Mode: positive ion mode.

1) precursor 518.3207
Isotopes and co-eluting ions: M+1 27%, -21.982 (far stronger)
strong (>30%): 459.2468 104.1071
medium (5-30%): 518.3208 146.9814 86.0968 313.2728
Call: Lipid LPC 16:0 (C24H50NO7P, [M+Na]+), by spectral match. Compound class: lysophosphatidylcholine. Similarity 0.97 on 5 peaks. Retention time: 2.2 min. Energy setting: 25.
Peak formulas, by exact mass: m/z 86.0968 C5H12N+; m/z 104.1071 C5H14NO+; m/z 146.9814 C2H5NaO4P+; m/z 313.2728 C19H37O3+; m/z 518.3208 precursor

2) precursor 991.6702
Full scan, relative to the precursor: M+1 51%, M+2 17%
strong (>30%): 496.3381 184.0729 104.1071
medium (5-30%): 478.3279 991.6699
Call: Composition C48H101N2O14P2+; not identified further. Likely class: Glycerophospholipids. Retention time: 2.2 min. Energy setting: 25.
Peak formulas, by exact mass: m/z 104.1071 C5H14NO+; m/z 184.0729 C5H15NO4P+; m/z 478.3279 C24H49NO6P+; m/z 991.6699 precursor

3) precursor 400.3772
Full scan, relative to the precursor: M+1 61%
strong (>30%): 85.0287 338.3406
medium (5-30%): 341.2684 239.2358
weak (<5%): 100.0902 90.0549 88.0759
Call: Unknown. Retention time: 2.2 min. Energy setting: 25.

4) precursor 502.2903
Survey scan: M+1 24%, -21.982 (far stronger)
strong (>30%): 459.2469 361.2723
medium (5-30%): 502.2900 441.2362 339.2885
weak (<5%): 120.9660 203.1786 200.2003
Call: Best ion formula, uncertain: C23H46NNaO7P+. Likely class: Glycerophospholipids. Retention time: 2.2 min. Energy setting: 25.
Peak formulas, by exact mass: m/z 200.2003 C12H26NO+; m/z 361.2723 C21H38NaO3+; m/z 459.2469 C21H41NaO7P+ loss of C2H5N; m/z 502.2900 precursor

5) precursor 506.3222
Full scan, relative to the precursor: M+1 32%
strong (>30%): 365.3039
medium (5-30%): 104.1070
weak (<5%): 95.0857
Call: [M+H]+ of LPE 20:2, C25H48NO7P (rule-based lipid annotation). Retention time: 2.2 min. Energy setting: 25.
Peak formulas, by exact mass: m/z 95.0857 C7H11+

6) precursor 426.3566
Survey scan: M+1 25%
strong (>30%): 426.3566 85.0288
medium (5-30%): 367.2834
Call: Composition C25H48NO4+; not identified further. Likely class: Fatty Acyls. Retention time: 2.2 min. Energy setting: 25.
Peak formulas, by exact mass: m/z 85.0288 C4H5O2+; m/z 367.2834 C22H39O4+ loss of C3H9N; m/z 426.3566 precursor

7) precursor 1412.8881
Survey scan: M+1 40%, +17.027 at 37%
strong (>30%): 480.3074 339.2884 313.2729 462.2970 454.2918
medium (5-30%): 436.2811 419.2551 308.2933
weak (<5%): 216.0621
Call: Unassigned. Retention time: 2.2 min. Energy setting: 25.

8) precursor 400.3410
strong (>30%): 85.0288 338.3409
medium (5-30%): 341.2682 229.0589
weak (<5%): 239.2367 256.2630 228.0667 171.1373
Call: Composition C23H46NO4+; not identified further. Likely class: Fatty Acyls. Retention time: 2.2 min. Energy setting: 25.
Peak formulas, by exact mass: m/z 85.0288 C4H5O2+; m/z 171.1373 C10H19O2+; m/z 239.2367 C16H31O+; m/z 256.2630 C16H34NO+; m/z 338.3409 C22H44NO+ loss of CH2O3; m/z 341.2682 C20H37O4+ loss of C3H9N

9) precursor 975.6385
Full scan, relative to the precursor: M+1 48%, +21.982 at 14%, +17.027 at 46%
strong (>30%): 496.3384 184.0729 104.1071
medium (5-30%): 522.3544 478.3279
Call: No annotation. Retention time: 2.2 min. Energy setting: 25.

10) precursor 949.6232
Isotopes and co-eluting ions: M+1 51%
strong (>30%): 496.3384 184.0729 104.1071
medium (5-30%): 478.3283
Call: No confident match or formula. Retention time: 2.2 min. Energy setting: 25.

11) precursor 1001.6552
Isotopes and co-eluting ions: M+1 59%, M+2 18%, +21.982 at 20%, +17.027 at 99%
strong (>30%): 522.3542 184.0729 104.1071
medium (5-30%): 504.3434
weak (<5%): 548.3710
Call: No annotation. Retention time: 2.2 min. Energy setting: 25.

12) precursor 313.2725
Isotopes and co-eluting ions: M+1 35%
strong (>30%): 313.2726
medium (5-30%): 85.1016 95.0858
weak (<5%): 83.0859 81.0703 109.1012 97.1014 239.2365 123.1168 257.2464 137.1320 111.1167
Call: Composition C19H37O3+; not identified further. Likely class: Glycerolipids. Possibly formed in the source. Retention time: 2.2 min. Energy setting: 25.
Peak formulas, by exact mass: m/z 81.0703 C6H9+; m/z 83.0859 C6H11+; m/z 85.1016 C6H13+; m/z 95.0858 C7H11+; m/z 97.1014 C7H13+; m/z 109.1012 C8H13+; m/z 111.1167 C8H15+; m/z 123.1168 C9H15+; m/z 137.1320 C10H17+; m/z 239.2365 C16H31O+ loss of C3H6O2; m/z 313.2726 precursor

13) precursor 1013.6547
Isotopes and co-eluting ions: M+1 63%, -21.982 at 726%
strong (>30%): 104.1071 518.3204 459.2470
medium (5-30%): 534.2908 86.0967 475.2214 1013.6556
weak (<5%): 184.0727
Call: Composition C48H100N2NaO14P2+; not identified further. Likely class: Glycerophospholipids. Retention time: 2.2 min. Energy setting: 25.
Peak formulas, by exact mass: m/z 86.0967 C5H12N+; m/z 104.1071 C5H14NO+; m/z 1013.6556 precursor

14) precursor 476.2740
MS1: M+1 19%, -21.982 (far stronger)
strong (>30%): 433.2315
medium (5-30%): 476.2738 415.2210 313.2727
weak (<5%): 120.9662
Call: [M+Na]+ of LPE 16:0, C21H44NO7P; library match, given at the level the spectrum supports. The spectrum gives chain length, not branching or attachment site. Compound class: lysophosphatidylethanolamine. Retention time: 2.2 min. Energy setting: 25.
Peak formulas, by exact mass: m/z 415.2210 C19H37NaO6P+ loss of C2H7NO; m/z 433.2315 C19H39NaO7P+ loss of C2H5N; m/z 476.2738 precursor

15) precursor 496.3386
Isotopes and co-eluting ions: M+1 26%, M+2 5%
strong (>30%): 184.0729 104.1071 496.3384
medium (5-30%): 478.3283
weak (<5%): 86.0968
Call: LPC 16:0, C24H50NO7P, [M+H]+; lysophosphatidylcholine by its class-specific fragments. Possibly an in-source product of scan 9. Retention time: 2.3 min. Energy setting: 25.
Peak formulas, by exact mass: m/z 86.0968 C5H12N+; m/z 104.1071 C5H14NO+; m/z 184.0729 C5H15NO4P+; m/z 478.3283 C24H49NO6P+ loss of H2O; m/z 496.3384 precursor

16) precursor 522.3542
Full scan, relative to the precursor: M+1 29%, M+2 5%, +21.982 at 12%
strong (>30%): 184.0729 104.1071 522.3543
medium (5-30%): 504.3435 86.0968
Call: Fragments are those of a lysophosphatidylcholine. Mass fits LPC 18:1, C26H52NO7P, as [M+H]+. Possibly an in-source product of scan 11. Retention time: 2.3 min. Energy setting: 25.
Peak formulas, by exact mass: m/z 86.0968 C5H12N+; m/z 104.1071 C5H14NO+; m/z 184.0729 C5H15NO4P+; m/z 504.3435 C26H51NO6P+ loss of H2O; m/z 522.3543 precursor

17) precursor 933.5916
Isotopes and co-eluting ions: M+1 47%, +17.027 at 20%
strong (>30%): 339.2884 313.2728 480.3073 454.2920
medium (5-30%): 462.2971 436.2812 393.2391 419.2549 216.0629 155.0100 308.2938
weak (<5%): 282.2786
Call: Unknown. Retention time: 2.3 min. Energy setting: 25.

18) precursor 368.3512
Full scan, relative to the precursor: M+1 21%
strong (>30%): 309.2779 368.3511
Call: Composition C23H46NO2+; not identified further. Likely class: Organonitrogen compounds. Retention time: 2.3 min. Energy setting: 25.
Peak formulas, by exact mass: m/z 309.2779 C20H37O2+ loss of C3H9N; m/z 368.3511 precursor

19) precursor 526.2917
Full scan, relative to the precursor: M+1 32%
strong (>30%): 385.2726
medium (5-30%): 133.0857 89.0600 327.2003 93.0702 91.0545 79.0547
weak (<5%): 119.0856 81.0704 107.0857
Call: Fragments are those of a lysophosphatidylethanolamine. Mass fits LPE 22:6, C27H44NO7P, as [M+H]+. Retention time: 2.3 min. Energy setting: 25.
Peak formulas, by exact mass: m/z 79.0547 C6H7+; m/z 81.0704 C6H9+; m/z 91.0545 C7H7+; m/z 93.0702 C7H9+; m/z 107.0857 C8H11+; m/z 119.0856 C9H11+

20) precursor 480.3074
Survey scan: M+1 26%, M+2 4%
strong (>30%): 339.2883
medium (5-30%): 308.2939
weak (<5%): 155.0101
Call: LPE 18:1, C23H46NO7P, [M+H]+; lysophosphatidylethanolamine by its class-specific fragments. The chain is known only by its carbons and double bonds. Possibly an in-source product of scan 17. Retention time: 2.3 min. Energy setting: 25.
Peak formulas, by exact mass: m/z 155.0101 C3H8O5P+; m/z 308.2939 C20H38NO+

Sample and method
Species: Mus musculus
Acquired on: Thermo Q Exactive Plus Orbitrap
Study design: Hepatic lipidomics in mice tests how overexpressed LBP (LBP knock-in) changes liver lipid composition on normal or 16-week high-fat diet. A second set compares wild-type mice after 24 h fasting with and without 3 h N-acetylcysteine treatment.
Material: liver
Treatment: 24 h fasting, no NAC
Genotype: wild type
Method: positive mode, reversed phase C18
This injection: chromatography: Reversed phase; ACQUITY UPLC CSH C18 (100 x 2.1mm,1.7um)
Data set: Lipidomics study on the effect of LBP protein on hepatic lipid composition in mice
